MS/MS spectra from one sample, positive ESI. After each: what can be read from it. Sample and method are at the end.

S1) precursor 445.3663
445.3669 = 100 <C29H49O3+ (precursor)>; 307.2994 = 14 <C21H39O+>; 139.0756 = 13 <C8H11O2+>; 289.2874 = 10 <C21H37+>; 427.3556 = 9 <C29H47O2+ (loss of H2O)>; 417.3694 = 7 <C28H49O2+ (loss of CO)>; 165.0909 = 4 <C10H13O2+>; 193.0844 = 3 <C11H13O3+>; 149.1323 = 3 <C11H17+>; 163.1482 = 3 <C12H19+>; 95.0854 = 2 <C7H11+>; 217.1218 = 2 <C14H17O2+>; 221.1165 = 2 <C13H17O3+>; 165.0554 = 2 <C9H9O3+>; 135.1181 = 2 <C10H15+>; 69.0720 = 2; 151.0776 = 2; 409.3513 = 2; 123.1180 = 2 <C9H15+>; 83.0868 = 2 <C6H11+>; 111.1159 = 2 <C8H15+>; 109.1018 = 2 <C8H13+>; 107.0857 = 2 <C8H11+>; 191.1830 = 2; 333.2433 = 1 <C21H33O3+>; 399.3642 = 1 <C28H47O+ (loss of CH2O2)>; 121.1017 = 1 <C9H13+>; 177.1631 = 1 <C13H21+>; 219.1392 = 1 <C14H19O2+>; 231.1372 = 1 <C15H19O2+>; 410.3850 = 1; 277.1812 = 1 <C17H25O3+>; 97.1022 = 1 <C7H13+>; 81.0699 = 1 <C6H9+>; 203.1063 = 1 <C13H15O2+>; 347.2581 = 1 <C22H35O3+ (loss of C7H14)>
ID: Ion formula C29H49O3+; adduct and structure open. tR 6.7 min.

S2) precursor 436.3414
436.3424 = 100 <C26H46NO4+ (precursor)>; 149.0228 = 58 <C8H5O3+>; 391.2875 = 57 <C24H39O4+ (loss of C2H7N)>; 279.1630 = 11; 167.0357 = 10; 149.0594 = 6 <C9H9O2+>; 261.1455 = 5; 385.3344 = 5; 113.1310 = 3; 367.3333 = 2; 57.0790 = 2
ID: C26H46NO4+; most likely C26H42O4 as [M+NH4]+. No structure assigned. Class: Benzene and substituted derivatives. tR 3.6 min.

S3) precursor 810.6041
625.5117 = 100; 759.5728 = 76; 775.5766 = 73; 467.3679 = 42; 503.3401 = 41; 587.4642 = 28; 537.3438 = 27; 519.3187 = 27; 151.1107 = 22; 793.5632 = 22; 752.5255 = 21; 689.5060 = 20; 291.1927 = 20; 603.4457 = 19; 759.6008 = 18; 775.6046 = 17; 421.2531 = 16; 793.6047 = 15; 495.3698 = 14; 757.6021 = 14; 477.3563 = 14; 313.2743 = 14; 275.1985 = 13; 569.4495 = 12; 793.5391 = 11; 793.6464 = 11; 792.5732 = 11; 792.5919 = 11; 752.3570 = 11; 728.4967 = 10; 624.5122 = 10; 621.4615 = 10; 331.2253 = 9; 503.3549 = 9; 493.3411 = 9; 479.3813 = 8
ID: No confident match or formula. tR 5.3 min.

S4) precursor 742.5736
742.5673 = 100 <C42H81NO7P+ (precursor)>; 601.5173 = 39 <C39H69O4+>; 184.0728 = 32 <C5H15NO4P+>; 502.3304 = 2 <C26H49NO6P+>
ID: [M+H]+ of PC O-34:3, C42H80NO7P (rule-based lipid annotation). tR 6.4 min.

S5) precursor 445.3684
445.3689 = 100 <C29H49O3+ (precursor)>; 403.3584 = 22 <C27H47O2+ (loss of C2H2O)>; 417.3724 = 19 <C28H49O2+ (loss of CO)>; 385.3517 = 12; 427.3571 = 9 <C29H47O2+ (loss of H2O)>; 399.3636 = 7 <C28H47O+ (loss of CH2O2)>; 137.0614 = 6; 151.0750 = 5 <C9H11O2+>; 177.0917 = 4 <C11H13O2+>; 291.2339 = 3 <C19H31O2+>; 333.2739 = 3; 409.3636 = 3; 181.0859 = 3 <C10H13O3+>; 319.2284 = 3 <C20H31O3+>; 428.3883 = 3; 165.0937 = 3; 235.1691 = 3 <C15H23O2+>; 319.2688 = 2; 175.1139 = 2; 343.2942 = 2; 167.0753 = 2; 149.0978 = 2; 189.1274 = 2 <C13H17O+>; 410.3942 = 2; 221.1625 = 2; 249.1867 = 2 <C16H25O2+>; 361.2773 = 2; 139.0740 = 2 <C8H11O2+>; 263.1975 = 2; 173.0968 = 2 <C12H13O+>; 191.1057 = 2 <C12H15O2+>; 193.1198 = 1; 384.1245 = 1; 109.0672 = 1; 373.3220 = 1; 135.0848 = 1
ID: Ion formula C29H49O3+; adduct and structure open. Class: Prenol lipids. tR 6.4 min.
Ranked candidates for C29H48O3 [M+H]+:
CC(=O)Oc1cc(C)c2c(c1)CCC(C)(CCCC(C)CCCC(C)CCCC(C)C)O2, p=0.17
CC(=CCC1=C(C)C(=O)C2(C)OC2(C)C1=O)CCCC(C)CCCC(C)CCCC(C)C, p=0.05
Cc1c(C)c2c(c(C)c1O)CC(=O)C(C)(CCCC(C)CCCC(C)CCCC(C)C)O2, p=0.03
not listed, p=0.75

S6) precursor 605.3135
605.3129 = 100 <C33H51O6P2+ (precursor)>; 279.1146 = 22; 335.1772 = 16; 271.2055 = 9 <C19H27O+>; 223.0520 = 7 <C11H12O3P+>; 549.2513 = 4; 215.1429 = 3 <C15H19O+>; 297.1246 = 3; 493.1881 = 3; 343.0840 = 3; 241.0619 = 2; 361.0959 = 2; 243.1736 = 2 <C17H23O+>; 213.1638 = 2 <C16H21+>; 159.0798 = 1 <C11H11O+>; 437.1298 = 1; 417.1597 = 1; 147.1170 = 1; 205.0411 = 1; 399.1485 = 1; 353.1883 = 1; 193.0403 = 1; 225.0669 = 1; 305.0351 = 1
ID: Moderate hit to Bis (2,4-di-tert-butylphenyl) pentaerythritol diphosphite, O1CC2(COP1Oc1ccc(C(C)(C)C)cc1C(C)(C)C)COP(Oc1ccc(C(C)(C)C)cc1C(C)(C)C)OC2; C33H50O6P2 as [M+H]+. The formula is firmer than the structure. tR 7.2 min.

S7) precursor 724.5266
724.5261 = 100 <C41H75NO7P+ (precursor)>; 335.2580 = 21 <C21H35O3+>; 337.2718 = 18 <C21H37O3+>; 583.5100 = 15 <C39H67O3+>; 390.2785 = 9; 388.2588 = 7 <C20H39NO4P+>; 707.5375 = 5; 575.5008 = 4 <C37H67O4+>; 591.4999 = 3; 361.2794 = 3; 390.2580 = 3; 451.3021 = 3; 425.2719 = 3; 467.3698 = 2; 363.2901 = 2 <C23H39O3+>; 292.2977 = 2 <C20H38N+>; 220.1809 = 2; 362.2377 = 2; 453.3163 = 1 <C26H46O4P+>; 583.4829 = 1 <C35H68O4P+>; 411.3199 = 1 <C21H48O5P+>; 689.5063 = 1; 364.2754 = 1; 549.4416 = 1 <C34H62O3P+>; 133.1073 = 1; 364.2471 = 1 <C21H34NO4+>; 706.4880 = 1; 575.5275 = 1; 458.2639 = 1; 451.2571 = 1
ID: C41H75NO7P+; most likely C41H74NO7P as [M+H]+. No structure assigned. tR 6.3 min.

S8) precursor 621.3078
621.3085 = 100 <C33H51O7P2+ (precursor)>; 509.1843 = 38 <C25H35O7P2+>; 565.2466 = 22 <C29H43O7P2+ (loss of C4H8)>; 453.1223 = 12 <C21H27O7P2+>; 223.0515 = 9 <C11H12O3P+>; 279.1151 = 7; 335.1761 = 7; 271.2035 = 5 <C19H27O+>; 397.0593 = 3 <C17H19O7P2+>; 433.1520 = 2 <C19H31O7P2+>; 215.1415 = 2 <C15H19O+>
ID: C33H51O7P2+; most likely C33H50O7P2 as [M+H]+. No structure assigned. Class: Benzene and substituted derivatives. tR 4.5 min.
Ranked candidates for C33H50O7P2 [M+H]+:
CC(C)(C)c1ccc(OP2OCC3(CO2)COP(=O)(Oc2ccc(C(C)(C)C)cc2C(C)(C)C)OC3)c(C(C)(C)C)c1, p=0.30
CC(C)(C)c1ccc(OP2(=O)OCC3(CO2)COP(=O)(c2ccc(C(C)(C)C)cc2C(C)(C)C)OC3)c(C(C)(C)C)c1 (in silico), p=0.04
not listed, p=0.66

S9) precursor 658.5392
658.5368 = 100 <C41H72NO5+ (precursor)>; 337.2730 = 85 <C21H37O3+>; 641.5109 = 45 <C41H69O5+ (loss of NH3)>; 623.5046 = 22 <C41H67O4+ (loss of H2O + NH3)>; 311.2571 = 13 <C19H35O3+>; 361.2733 = 12 <C23H37O3+>; 287.2354 = 9 <C20H31O+>; 387.2889 = 8 <C25H39O3+>; 269.2261 = 6 <C20H29+>; 203.1798 = 3 <C15H23+>; 313.2532 = 3
ID: Lipid: DG 38:6 (C41H68O5, [M+NH4]+). tR 7.1 min.

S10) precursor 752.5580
752.5527 = 100 <C43H79NO7P+ (precursor)>; 363.2877 = 35 <C23H39O3+>; 390.2737 = 18 <C20H41NO4P+>; 611.5378 = 13 <C41H71O3+>; 389.3024 = 4 <C25H41O3+>; 486.2983 = 2 <C25H45NO6P+>; 717.5607 = 2; 364.2634 = 2; 337.2726 = 1; 305.2822 = 1
ID: C43H79NO7P+; most likely C43H78NO7P as [M+H]+. No structure assigned. tR 6.9 min.

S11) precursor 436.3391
436.3447 = 100 <C26H46NO4+ (precursor)>; 149.0231 = 59 <C8H5O3+>; 419.3178 = 45 <C26H43O4+ (loss of NH3)>; 391.2849 = 38 <C24H39O4+ (loss of C2H7N)>; 279.1611 = 18 <C16H23O4+>; 167.0370 = 16; 391.3049 = 11; 113.1291 = 7; 71.0893 = 3; 376.2615 = 3
ID: C26H46NO4+; most likely C26H42O4 as [M+NH4]+. No structure assigned. Class: Benzene and substituted derivatives. tR 5.0 min.

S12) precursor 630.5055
630.5049 = 100 <C39H68NO5+ (precursor)>; 595.4672 = 42 <C39H63O4+ (loss of H2O + NH3)>; 613.4863 = 40 <C39H65O5+ (loss of NH3)>; 337.2748 = 33 <C21H37O3+>; 335.2586 = 23 <C21H35O3+>; 333.2442 = 12 <C21H33O3+>; 283.2662 = 11; 309.2721 = 11; 577.5231 = 9; 339.2903 = 6 <C21H39O3+>; 261.2214 = 5 <C18H29O+>; 175.1488 = 4 <C13H19+>; 137.1334 = 3 <C10H17+>; 595.5125 = 3; 161.1362 = 3; 613.5204 = 3; 185.1366 = 2; 163.1476 = 2 <C12H19+>; 81.0729 = 2; 439.3780 = 2 <C27H51O4+>; 121.1003 = 2 <C9H13+>; 187.1585 = 2; 173.1317 = 2 <C13H17+>; 309.2854 = 2; 149.1326 = 2 <C11H17+>; 147.1155 = 2 <C11H15+>; 259.2115 = 2; 145.1024 = 2 <C11H13+>; 241.1946 = 2; 133.1022 = 2; 201.1597 = 2; 93.0710 = 1; 356.2867 = 1; 331.2194 = 1
ID: Level 3: DG 36:6 | C39H64O5 | [M+NH4]+. Only the total of carbons and double bonds is known. tR 6.5 min.

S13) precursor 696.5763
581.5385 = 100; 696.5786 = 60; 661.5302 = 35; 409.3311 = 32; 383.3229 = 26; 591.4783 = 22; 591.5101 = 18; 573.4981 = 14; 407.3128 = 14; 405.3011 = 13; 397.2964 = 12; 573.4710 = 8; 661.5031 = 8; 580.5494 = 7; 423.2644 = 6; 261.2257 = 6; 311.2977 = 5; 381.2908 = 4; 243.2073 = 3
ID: No annotation. tR 6.7 min.

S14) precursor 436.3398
391.2868 = 100 <C24H39O4+ (loss of C2H7N)>; 436.3416 = 77 <C26H46NO4+ (precursor)>; 149.0230 = 43 <C8H5O3+>; 377.0463 = 16; 71.0850 = 12 <C5H11+>; 57.0732 = 5; 391.2603 = 4
ID: Ion formula C26H46NO4+; adduct and structure open. tR 5.3 min.
Ranked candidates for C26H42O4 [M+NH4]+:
Diisononyl phthalate, CC(C)CCCCCCOC(=O)c1ccccc1C(=O)OCCCCCCC(C)C, p=0.41
Dinonyl phthalate, CCCCCCCCCOC(=O)c1ccccc1C(=O)OCCCCCCCCC, p=0.08
Octyl decyl phthalate, CCCCCCCCCCOC(=O)c1ccccc1C(=O)OCCCCCCCC, p=0.08
2-(6-ethylhexadecan-7-yloxycarbonyl)benzoic acid, CCCCCCCCCC(OC(=O)c1ccccc1C(=O)O)C(CC)CCCCC, p=0.04
2-(5-ethylhexadecan-6-yloxycarbonyl)benzoic acid, CCCCCCCCCCC(OC(=O)c1ccccc1C(=O)O)C(CC)CCCC, p=0.03
not listed, p=0.36

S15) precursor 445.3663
445.3675 = 100 <C29H49O3+ (precursor)>; 307.3003 = 14 <C21H39O+>; 139.0757 = 14 <C8H11O2+>; 289.2907 = 11 <C21H37+>; 417.3724 = 7 <C28H49O2+ (loss of CO)>; 427.3572 = 7 <C29H47O2+ (loss of H2O)>; 165.0920 = 5 <C10H13O2+>; 193.0862 = 3 <C11H13O3+>; 163.1488 = 3 <C12H19+>; 149.1325 = 3 <C11H17+>; 151.0758 = 2 <C9H11O2+>; 399.3640 = 2 <C28H47O+ (loss of CH2O2)>; 165.0547 = 2 <C9H9O3+>; 69.0725 = 2; 409.3464 = 2 <C29H45O+ (loss of 2 H2O)>; 135.1188 = 2; 217.1216 = 2 <C14H17O2+>; 81.0732 = 2; 83.0869 = 2 <C6H11+>; 93.0693 = 2 <C7H9+>; 221.1163 = 2 <C13H17O3+>; 319.2242 = 2 <C20H31O3+>; 95.0862 = 2 <C7H11+>; 111.1188 = 2; 231.1398 = 2 <C15H19O2+>; 347.2540 = 2; 97.1038 = 2; 121.1031 = 1; 177.1652 = 1 <C13H21+>; 203.1091 = 1; 109.1019 = 1 <C8H13+>; 375.2893 = 1 <C24H39O3+ (loss of C5H10)>; 219.1365 = 1 <C14H19O2+>; 137.1332 = 1 <C10H17+>; 177.0926 = 1; 123.1189 = 1
ID: Ion formula C29H49O3+; adduct and structure open. tR 6.9 min.

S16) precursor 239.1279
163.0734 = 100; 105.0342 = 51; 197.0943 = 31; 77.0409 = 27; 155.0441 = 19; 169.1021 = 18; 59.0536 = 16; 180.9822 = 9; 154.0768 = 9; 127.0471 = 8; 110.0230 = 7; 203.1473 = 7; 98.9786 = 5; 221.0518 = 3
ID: Not annotated. tR 4.9 min.

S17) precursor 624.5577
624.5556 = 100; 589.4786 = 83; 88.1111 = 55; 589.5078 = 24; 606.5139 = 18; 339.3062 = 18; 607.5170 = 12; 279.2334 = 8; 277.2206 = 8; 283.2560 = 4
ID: Unassigned. tR 6.3 min.

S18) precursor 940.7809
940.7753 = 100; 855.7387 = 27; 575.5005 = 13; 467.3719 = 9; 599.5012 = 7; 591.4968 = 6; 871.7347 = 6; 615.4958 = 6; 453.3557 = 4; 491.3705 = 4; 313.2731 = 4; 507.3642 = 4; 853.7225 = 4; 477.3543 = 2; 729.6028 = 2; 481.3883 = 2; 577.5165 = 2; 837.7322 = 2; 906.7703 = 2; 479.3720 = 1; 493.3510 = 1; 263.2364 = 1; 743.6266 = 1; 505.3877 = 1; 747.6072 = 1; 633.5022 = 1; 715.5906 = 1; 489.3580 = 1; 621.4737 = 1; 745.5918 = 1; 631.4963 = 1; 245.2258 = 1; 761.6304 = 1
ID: Unassigned. tR 7.9 min.

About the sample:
Sample origin: Homo sapiens
Sample metadata: method: positive ion mode; material: white adipose tissue; dose: 1 uM; time: 7 days
Dataset: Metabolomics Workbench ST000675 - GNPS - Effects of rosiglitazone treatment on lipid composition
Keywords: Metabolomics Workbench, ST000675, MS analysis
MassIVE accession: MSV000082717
